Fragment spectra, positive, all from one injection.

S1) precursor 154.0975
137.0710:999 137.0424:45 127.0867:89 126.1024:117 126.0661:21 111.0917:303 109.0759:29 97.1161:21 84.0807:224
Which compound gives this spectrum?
The ion is C7H12N3O+. (p = 1.00). Eluted at 23.2 min.
Assigned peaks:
  84.0807 C5H10N+ loss of C2H2N2O
  111.0917 C6H11N2+ loss of HNCO
  126.1024 C6H12N3+ loss of CO
  127.0867 C6H11N2O+ loss of HCN
  137.0710 C7H9N2O+ loss of NH3

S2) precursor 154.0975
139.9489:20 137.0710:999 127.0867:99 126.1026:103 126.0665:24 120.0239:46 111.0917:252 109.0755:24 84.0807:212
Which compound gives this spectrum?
The ion is C7H12N3O+. (p = 1.00). Eluted at 24.0 min.
Assigned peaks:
  84.0807 C5H10N+ loss of C2H2N2O
  111.0917 C6H11N2+ loss of HNCO
  126.1026 C6H12N3+ loss of CO
  127.0867 C6H11N2O+ loss of HCN
  137.0710 C7H9N2O+ loss of NH3

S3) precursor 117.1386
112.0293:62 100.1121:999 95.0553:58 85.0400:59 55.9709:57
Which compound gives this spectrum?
Ion C6H17N2+, likely [M+H]+ of C6H16N2; structure open. Likely class: Organonitrogen compounds. (p = 0.99). Eluted at 24.1 min.
Assigned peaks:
  100.1121 C6H14N+ loss of NH3
Ranked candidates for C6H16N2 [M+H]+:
  1,6-Hexanediamine, NCCCCCCN (0.32)
  2-ethylbutane-1,3-diamine, CCC(CN)C(C)N (0.05)
  N',N'-diethylethane-1,2-diamine, CCN(CC)CCN (0.04)
  other (0.59)

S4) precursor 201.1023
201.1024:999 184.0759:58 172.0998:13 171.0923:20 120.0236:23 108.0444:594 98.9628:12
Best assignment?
[M+H]+ of C12H12N2O: 4,4`-Oxydianiline, Nc1ccc(Oc2ccc(N)cc2)cc1. (p = 0.94). Eluted at 24.1 min.
Assigned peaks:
  108.0444 C6H6NO+ loss of C6H7N
  184.0759 C12H10NO+ loss of NH3
  201.1024 C12H13N2O+ precursor
Ranked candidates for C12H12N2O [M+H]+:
  4,4`-Oxydianiline, Nc1ccc(Oc2ccc(N)cc2)cc1 (0.94)
  other (0.06)

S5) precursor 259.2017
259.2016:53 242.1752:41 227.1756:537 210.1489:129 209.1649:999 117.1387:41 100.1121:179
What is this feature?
Ion C13H27N2O3+, likely [M+H]+ of C13H26N2O3; structure open. Likely class: Fatty Acyls. (p = 0.95). Eluted at 24.5 min.
Assigned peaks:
  100.1121 C6H14N+
  117.1387 C6H17N2+
  209.1649 C12H21N2O+ loss of CH6O2
  210.1489 C12H20NO2+ loss of CH7NO
  227.1756 C12H23N2O2+ loss of CH4O
  242.1752 C13H24NO3+ loss of NH3
  259.2016 C13H27N2O3+ precursor
Ranked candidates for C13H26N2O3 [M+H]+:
  methyl 6-(6-aminohexylamino)-6-oxohexanoate, COC(=O)CCCCC(=O)NCCCCCCN (0.47)
  7-(6-aminohexylamino)-7-oxoheptanoic acid, NCCCCCCNC(=O)CCCCCC(=O)O (0.09)
  other (0.44)

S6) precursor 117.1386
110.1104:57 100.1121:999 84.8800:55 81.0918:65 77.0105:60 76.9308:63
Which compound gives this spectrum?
Ion C6H17N2+, likely [M+H]+ of C6H16N2; structure open. Likely class: Organonitrogen compounds. (p = 0.99). Eluted at 24.7 min.
Assigned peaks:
  100.1121 C6H14N+ loss of NH3
Ranked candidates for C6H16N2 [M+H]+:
  1,6-Hexanediamine, NCCCCCCN (0.47)
  N',N'-diethylethane-1,2-diamine, CCN(CC)CCN (0.04)
  other (0.49)

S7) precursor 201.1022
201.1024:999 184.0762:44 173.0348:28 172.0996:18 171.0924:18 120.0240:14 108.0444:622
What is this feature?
[M+H]+ of C12H12N2O: 4,4`-Oxydianiline, Nc1ccc(Oc2ccc(N)cc2)cc1. (p = 0.93). Eluted at 25.4 min.
Assigned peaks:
  108.0444 C6H6NO+ loss of C6H7N
  184.0762 C12H10NO+ loss of NH3
  201.1024 C12H13N2O+ precursor
Ranked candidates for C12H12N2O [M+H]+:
  4,4`-Oxydianiline, Nc1ccc(Oc2ccc(N)cc2)cc1 (0.93)
  other (0.07)

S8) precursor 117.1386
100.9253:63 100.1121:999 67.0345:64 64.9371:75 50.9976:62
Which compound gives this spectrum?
Ion C6H17N2+, likely [M+H]+ of C6H16N2; structure open. Likely class: Organonitrogen compounds. (p = 0.98). Eluted at 27.5 min.
Assigned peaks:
  100.1121 C6H14N+ loss of NH3
Ranked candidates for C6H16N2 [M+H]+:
  1,6-Hexanediamine, NCCCCCCN (0.32)
  2-ethylbutane-1,3-diamine, CCC(CN)C(C)N (0.04)
  N',N'-diethylethane-1,2-diamine, CCN(CC)CCN (0.04)
  other (0.60)

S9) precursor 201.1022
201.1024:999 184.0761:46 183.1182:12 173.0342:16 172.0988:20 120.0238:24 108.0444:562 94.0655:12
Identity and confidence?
[M+H]+ of C12H12N2O: 4,4`-Oxydianiline, Nc1ccc(Oc2ccc(N)cc2)cc1. (p = 0.94). Eluted at 27.7 min.
Assigned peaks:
  108.0444 C6H6NO+ loss of C6H7N
  184.0761 C12H10NO+ loss of NH3
  201.1024 C12H13N2O+ precursor
Ranked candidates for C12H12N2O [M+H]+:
  4,4`-Oxydianiline, Nc1ccc(Oc2ccc(N)cc2)cc1 (0.94)
  other (0.06)

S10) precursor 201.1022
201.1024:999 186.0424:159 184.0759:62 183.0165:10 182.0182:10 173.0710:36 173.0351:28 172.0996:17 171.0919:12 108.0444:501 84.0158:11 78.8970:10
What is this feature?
[M+H]+ of C12H12N2O: 4,4`-Oxydianiline, Nc1ccc(Oc2ccc(N)cc2)cc1. (p = 0.90). Eluted at 28.8 min.
Assigned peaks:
  108.0444 C6H6NO+ loss of C6H7N
  173.0710 C10H9N2O+ loss of C2H4
  184.0759 C12H10NO+ loss of NH3
  201.1024 C12H13N2O+ precursor
Ranked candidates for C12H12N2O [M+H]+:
  4,4`-Oxydianiline, Nc1ccc(Oc2ccc(N)cc2)cc1 (0.90)
  other (0.10)

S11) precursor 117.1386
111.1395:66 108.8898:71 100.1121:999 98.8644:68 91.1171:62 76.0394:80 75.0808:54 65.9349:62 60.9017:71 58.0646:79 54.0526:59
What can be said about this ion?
Ion C6H17N2+, likely [M+H]+ of C6H16N2; structure open. Likely class: Organonitrogen compounds. (p = 0.99). Eluted at 31.4 min.
Assigned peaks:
  58.0646 C3H8N+ loss of C3H9N
  100.1121 C6H14N+ loss of NH3
Ranked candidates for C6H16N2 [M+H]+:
  1,6-Hexanediamine, NCCCCCCN (0.26)
  other (0.74)

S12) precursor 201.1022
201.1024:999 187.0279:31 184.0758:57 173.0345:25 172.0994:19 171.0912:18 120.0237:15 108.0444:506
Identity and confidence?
[M+H]+ of C12H12N2O: 4,4`-Oxydianiline, Nc1ccc(Oc2ccc(N)cc2)cc1. (p = 0.93). Eluted at 32.2 min.
Assigned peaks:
  108.0444 C6H6NO+ loss of C6H7N
  184.0758 C12H10NO+ loss of NH3
  201.1024 C12H13N2O+ precursor
Ranked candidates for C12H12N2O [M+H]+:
  4,4`-Oxydianiline, Nc1ccc(Oc2ccc(N)cc2)cc1 (0.93)
  other (0.07)

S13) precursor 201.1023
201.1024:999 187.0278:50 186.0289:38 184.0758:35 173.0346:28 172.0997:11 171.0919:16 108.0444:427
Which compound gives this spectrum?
[M+H]+ of C12H12N2O: 4,4`-Oxydianiline, Nc1ccc(Oc2ccc(N)cc2)cc1. (p = 0.92). Eluted at 32.8 min.
Assigned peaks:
  108.0444 C6H6NO+ loss of C6H7N
  184.0758 C12H10NO+ loss of NH3
  201.1024 C12H13N2O+ precursor
Ranked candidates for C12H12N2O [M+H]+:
  4,4`-Oxydianiline, Nc1ccc(Oc2ccc(N)cc2)cc1 (0.92)
  other (0.08)

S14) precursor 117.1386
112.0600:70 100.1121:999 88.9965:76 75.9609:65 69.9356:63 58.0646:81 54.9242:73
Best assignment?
Ion C6H17N2+, likely [M+H]+ of C6H16N2; structure open. Likely class: Organonitrogen compounds. (p = 0.99). Eluted at 33.6 min.
Assigned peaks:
  58.0646 C3H8N+ loss of C3H9N
  100.1121 C6H14N+ loss of NH3
Ranked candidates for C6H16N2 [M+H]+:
  1,6-Hexanediamine, NCCCCCCN (0.26)
  other (0.74)

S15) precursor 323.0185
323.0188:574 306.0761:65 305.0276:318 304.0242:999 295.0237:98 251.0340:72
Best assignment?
No confident match or formula. Eluted at 33.7 min.

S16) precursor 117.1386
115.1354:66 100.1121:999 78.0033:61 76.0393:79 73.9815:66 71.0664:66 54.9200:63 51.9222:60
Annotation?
Ion C6H17N2+, likely [M+H]+ of C6H16N2; structure open. Likely class: Organonitrogen compounds. (p = 0.99). Eluted at 34.2 min.
Assigned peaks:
  100.1121 C6H14N+ loss of NH3
Ranked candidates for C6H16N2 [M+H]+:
  1,6-Hexanediamine, NCCCCCCN (0.47)
  N',N'-diethylethane-1,2-diamine, CCN(CC)CCN (0.07)
  2-ethylbutane-1,3-diamine, CCC(CN)C(C)N (0.05)
  other (0.41)

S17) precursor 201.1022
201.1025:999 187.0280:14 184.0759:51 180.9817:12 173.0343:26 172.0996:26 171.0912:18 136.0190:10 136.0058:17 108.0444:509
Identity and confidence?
[M+H]+ of C12H12N2O: 4,4`-Oxydianiline, Nc1ccc(Oc2ccc(N)cc2)cc1. (p = 0.92). Eluted at 34.6 min.
Assigned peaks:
  108.0444 C6H6NO+ loss of C6H7N
  184.0759 C12H10NO+ loss of NH3
  201.1025 C12H13N2O+ precursor
Ranked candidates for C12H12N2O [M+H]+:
  4,4`-Oxydianiline, Nc1ccc(Oc2ccc(N)cc2)cc1 (0.92)
  other (0.08)

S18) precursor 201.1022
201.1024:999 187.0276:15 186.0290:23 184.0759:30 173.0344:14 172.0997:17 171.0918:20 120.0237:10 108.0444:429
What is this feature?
[M+H]+ of C12H12N2O: 4,4`-Oxydianiline, Nc1ccc(Oc2ccc(N)cc2)cc1. (p = 0.93). Eluted at 35.5 min.
Assigned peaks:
  108.0444 C6H6NO+ loss of C6H7N
  171.0918 C11H11N2+ loss of CH2O
  184.0759 C12H10NO+ loss of NH3
  201.1024 C12H13N2O+ precursor
Ranked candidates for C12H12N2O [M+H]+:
  4,4`-Oxydianiline, Nc1ccc(Oc2ccc(N)cc2)cc1 (0.93)
  other (0.07)

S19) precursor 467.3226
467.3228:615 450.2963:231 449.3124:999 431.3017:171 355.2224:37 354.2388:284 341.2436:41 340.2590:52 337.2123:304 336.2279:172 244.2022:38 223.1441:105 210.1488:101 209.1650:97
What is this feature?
The ion is C24H43N4O5+. (p = 0.99). Eluted at 37.4 min.
Assigned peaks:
  209.1650 C12H21N2O+
  210.1488 C12H20NO2+
  223.1441 C12H19N2O2+
  336.2279 C18H30N3O3+
  337.2123 C18H29N2O4+
  340.2590 C18H34N3O3+
  341.2436 C18H33N2O4+
  354.2388 C18H32N3O4+
  431.3017 C24H39N4O3+ loss of 2 H2O
  449.3124 C24H41N4O4+ loss of H2O
  450.2963 C24H40N3O5+ loss of NH3
  467.3228 C24H43N4O5+ precursor

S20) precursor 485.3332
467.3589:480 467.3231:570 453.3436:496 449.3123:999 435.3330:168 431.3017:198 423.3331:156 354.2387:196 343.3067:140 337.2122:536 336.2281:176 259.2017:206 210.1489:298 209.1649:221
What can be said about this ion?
Ion C24H45N4O6+, likely [M+H]+ of C24H44N4O6; structure open. (p = 0.94). Eluted at 37.5 min.
Assigned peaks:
  209.1649 C12H21N2O+
  210.1489 C12H20NO2+
  259.2017 C13H27N2O3+
  336.2281 C18H30N3O3+
  337.2122 C18H29N2O4+
  343.3067 C18H39N4O2+
  354.2387 C18H32N3O4+
  423.3331 C23H43N4O3+ loss of CH2O3
  431.3017 C24H39N4O3+ loss of 3 H2O
  449.3123 C24H41N4O4+ loss of 2 H2O
  467.3231 C24H43N4O5+ loss of H2O

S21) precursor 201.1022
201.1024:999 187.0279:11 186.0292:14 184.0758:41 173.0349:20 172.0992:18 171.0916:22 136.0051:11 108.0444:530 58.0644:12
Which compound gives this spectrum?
[M+H]+ of C12H12N2O: 4,4`-Oxydianiline, Nc1ccc(Oc2ccc(N)cc2)cc1. (p = 0.92). Eluted at 40.2 min.
Assigned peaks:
  108.0444 C6H6NO+ loss of C6H7N
  171.0916 C11H11N2+ loss of CH2O
  184.0758 C12H10NO+ loss of NH3
  201.1024 C12H13N2O+ precursor
Ranked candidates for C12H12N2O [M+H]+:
  4,4`-Oxydianiline, Nc1ccc(Oc2ccc(N)cc2)cc1 (0.92)
  other (0.08)

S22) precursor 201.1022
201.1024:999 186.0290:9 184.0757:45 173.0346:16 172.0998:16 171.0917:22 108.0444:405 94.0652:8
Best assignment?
[M+H]+ of C12H12N2O: 4,4`-Oxydianiline, Nc1ccc(Oc2ccc(N)cc2)cc1. (p = 0.93). Eluted at 41.4 min.
Assigned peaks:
  108.0444 C6H6NO+ loss of C6H7N
  171.0917 C11H11N2+ loss of CH2O
  184.0757 C12H10NO+ loss of NH3
  201.1024 C12H13N2O+ precursor
Ranked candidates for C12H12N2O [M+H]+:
  4,4`-Oxydianiline, Nc1ccc(Oc2ccc(N)cc2)cc1 (0.93)
  other (0.07)

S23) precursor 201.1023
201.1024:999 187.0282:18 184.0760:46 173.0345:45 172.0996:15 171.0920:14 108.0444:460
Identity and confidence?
[M+H]+ of C12H12N2O: 4,4`-Oxydianiline, Nc1ccc(Oc2ccc(N)cc2)cc1. (p = 0.93). Eluted at 42.0 min.
Assigned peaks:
  108.0444 C6H6NO+ loss of C6H7N
  184.0760 C12H10NO+ loss of NH3
  201.1024 C12H13N2O+ precursor
Ranked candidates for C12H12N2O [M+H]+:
  4,4`-Oxydianiline, Nc1ccc(Oc2ccc(N)cc2)cc1 (0.93)
  other (0.07)

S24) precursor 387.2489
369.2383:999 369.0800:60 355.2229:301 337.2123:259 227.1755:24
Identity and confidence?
Ion C19H35N2O6+, likely [M+H]+ of C19H34N2O6; structure open. (p = 0.99). Eluted at 43.2 min.
Assigned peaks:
  337.2123 C18H29N2O4+ loss of CH6O2
  355.2229 C18H31N2O5+ loss of CH4O
  369.2383 C19H33N2O5+ loss of H2O
Ranked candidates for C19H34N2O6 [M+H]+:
  COC(=O)CCCCC(=O)NCCCCCCNC(=O)CCCCC(=O)O (in silico) (0.14)
  other (0.86)

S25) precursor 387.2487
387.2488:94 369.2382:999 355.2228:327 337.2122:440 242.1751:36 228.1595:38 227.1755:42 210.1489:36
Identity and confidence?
Ion C19H35N2O6+, likely [M+H]+ of C19H34N2O6; structure open. (p = 0.99). Eluted at 43.8 min.
Assigned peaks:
  227.1755 C12H23N2O2+
  337.2122 C18H29N2O4+ loss of CH6O2
  355.2228 C18H31N2O5+ loss of CH4O
  369.2382 C19H33N2O5+ loss of H2O
  387.2488 C19H35N2O6+ precursor
Ranked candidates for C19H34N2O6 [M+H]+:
  COC(=O)CCCCC(=O)NCCCCCCNC(=O)CCCCC(=O)O (in silico) (0.14)
  other (0.86)

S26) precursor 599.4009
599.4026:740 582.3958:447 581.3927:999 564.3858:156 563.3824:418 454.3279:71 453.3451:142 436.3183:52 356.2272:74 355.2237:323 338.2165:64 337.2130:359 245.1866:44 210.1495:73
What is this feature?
Ion C30H55N4O8+, likely [M+H]+ of C30H54N4O8; structure open. (p = 0.98). Eluted at 43.8 min.
Assigned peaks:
  210.1495 C12H20NO2+
  245.1866 C12H25N2O3+
  337.2130 C18H29N2O4+
  355.2237 C18H31N2O5+
  453.3451 C24H45N4O4+
  454.3279 C24H44N3O5+
  563.3824 C30H51N4O6+ loss of 2 H2O
  581.3927 C30H53N4O7+ loss of H2O
  599.4026 C30H55N4O8+ precursor
Ranked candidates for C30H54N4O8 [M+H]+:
  O=C(O)CCCCC(=O)NCCCCCCNC(=O)CCCCC(=O)NCCCCCCNC(=O)CCCCC(=O)O (in silico) (0.13)
  O=C(O)CCCCCNC(=O)CCCCCNC(=O)CCCCCNC(=O)CCCCCNC(=O)CCCCC(=O)O (0.05)
  O=C(O)CCCCCNC(=O)CCCCCNC(=O)CCCCC(=O)NCCCCCC(=O)NCCCCCC(=O)O (0.03)
  other (0.79)

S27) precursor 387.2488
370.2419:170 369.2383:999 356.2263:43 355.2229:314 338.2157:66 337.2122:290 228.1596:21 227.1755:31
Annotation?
Ion C19H35N2O6+, likely [M+H]+ of C19H34N2O6; structure open. (p = 0.99). Eluted at 44.0 min.
Assigned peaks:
  337.2122 C18H29N2O4+ loss of CH6O2
  355.2229 C18H31N2O5+ loss of CH4O
  369.2383 C19H33N2O5+ loss of H2O
Ranked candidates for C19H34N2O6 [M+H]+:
  COC(=O)CCCCC(=O)NCCCCCCNC(=O)CCCCC(=O)O (in silico) (0.14)
  other (0.86)

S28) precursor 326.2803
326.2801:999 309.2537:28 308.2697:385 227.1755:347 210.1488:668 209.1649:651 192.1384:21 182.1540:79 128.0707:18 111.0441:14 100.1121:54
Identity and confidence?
The ion is C18H36N3O2+. (p = 0.99). Eluted at 44.3 min.
Assigned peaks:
  100.1121 C6H14N+
  182.1540 C11H20NO+
  209.1649 C12H21N2O+
  210.1488 C12H20NO2+
  227.1755 C12H23N2O2+ loss of C6H13N
  308.2697 C18H34N3O+ loss of H2O
  309.2537 C18H33N2O2+ loss of NH3
  326.2801 C18H36N3O2+ precursor
Ranked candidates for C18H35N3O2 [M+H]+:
  O=C1CCCCC(=O)NCCCCCCNCCCCCCN1 (in silico) (0.14)
  other (0.86)

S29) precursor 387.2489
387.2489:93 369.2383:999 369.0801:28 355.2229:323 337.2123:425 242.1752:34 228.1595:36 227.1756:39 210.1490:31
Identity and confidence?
Ion C19H35N2O6+, likely [M+H]+ of C19H34N2O6; structure open. (p = 0.99). Eluted at 45.1 min.
Assigned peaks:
  337.2123 C18H29N2O4+ loss of CH6O2
  355.2229 C18H31N2O5+ loss of CH4O
  369.2383 C19H33N2O5+ loss of H2O
  387.2489 C19H35N2O6+ precursor
Ranked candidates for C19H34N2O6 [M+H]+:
  COC(=O)CCCCC(=O)NCCCCCCNC(=O)CCCCC(=O)O (in silico) (0.14)
  other (0.86)

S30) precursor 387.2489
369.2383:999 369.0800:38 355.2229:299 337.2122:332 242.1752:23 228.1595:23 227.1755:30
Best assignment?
Ion C19H35N2O6+, likely [M+H]+ of C19H34N2O6; structure open. (p = 0.99). Eluted at 45.6 min.
Assigned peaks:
  337.2122 C18H29N2O4+ loss of CH6O2
  355.2229 C18H31N2O5+ loss of CH4O
  369.2383 C19H33N2O5+ loss of H2O
Ranked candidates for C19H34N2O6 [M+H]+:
  COC(=O)CCCCC(=O)NCCCCCCNC(=O)CCCCC(=O)O (in silico) (0.14)
  other (0.86)

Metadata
Source given for the study: environmental samples
Acquired on: LTQ Orbitrap Velos Pro
Time: day 28
Health: hydraulic fracturing impacted
Material: stream water
Setting: Alex Branch stream
Treatment: DBNPA biocide
Microcosm type: abiotic
Data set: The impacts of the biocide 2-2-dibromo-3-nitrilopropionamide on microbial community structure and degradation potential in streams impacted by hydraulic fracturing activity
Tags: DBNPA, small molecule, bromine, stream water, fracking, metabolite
